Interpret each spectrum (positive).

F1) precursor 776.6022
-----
1. 776.6137, 50 "C46H82NO8+ precursor"
2. 681.2524, 32
3. 623.7842, 26
4. 589.8030, 26
5. 545.0026, 27
6. 313.2874, 26
7. 201.0247, 25
8. 178.1083, 27
9. 132.1024, 210 "C6H14NO2+"
10. 104.1073, 1000 "C5H14NO+"
11. 91.8656, 44
12. 86.0970, 65 "C5H12N+"
13. 73.0291, 86 "C3H5O2+"
14. 60.0814, 142 "C3H10N+"
-----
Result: Ion formula probably C46H82NO8+. Elutes at 664 s.

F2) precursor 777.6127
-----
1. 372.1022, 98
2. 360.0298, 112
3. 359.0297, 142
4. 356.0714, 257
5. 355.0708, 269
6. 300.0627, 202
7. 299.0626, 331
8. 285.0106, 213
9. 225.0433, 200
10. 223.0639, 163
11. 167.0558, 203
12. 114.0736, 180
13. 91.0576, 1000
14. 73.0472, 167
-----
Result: Not annotated. Elutes at 621 s.

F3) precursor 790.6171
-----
1. 688.1382, 43
2. 669.3987, 35
3. 519.0320, 34
4. 494.4605, 34
5. 409.3394, 39
6. 211.2064, 36
7. 132.8569, 29
8. 132.1021, 236 "C6H14NO2+"
9. 115.0212, 31
10. 104.1073, 1000 "C5H14NO+"
11. 86.0968, 41 "C5H12N+"
12. 73.0293, 95 "C3H5O2+"
13. 60.0816, 118 "C3H10N+"
-----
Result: Composition C47H84NO8+; not identified further. Elutes at 660 s.

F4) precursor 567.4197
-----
1. 175.1489, 361 "C13H19+"
2. 173.1329, 352 "C13H17+"
3. 159.1173, 417 "C12H15+"
4. 157.1016, 467 "C12H13+"
5. 145.1014, 634 "C11H13+"
6. 135.1170, 348 "C10H15+"
7. 133.1014, 709 "C10H13+"
8. 121.1015, 576 "C9H13+"
9. 119.0858, 1000 "C9H11+"
10. 109.1014, 401 "C8H13+"
11. 107.0858, 592 "C8H11+"
12. 105.0702, 589 "C8H9+"
13. 95.0856, 342 "C7H11+"
14. 93.0701, 507 "C7H9+"
-----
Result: Composition C40H55O2+; not identified further. Elutes at 617 s.

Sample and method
Organism or sample type: Cyanobacteria
Mass spectrometer: Q Exactive
Extract: crude extract
Project: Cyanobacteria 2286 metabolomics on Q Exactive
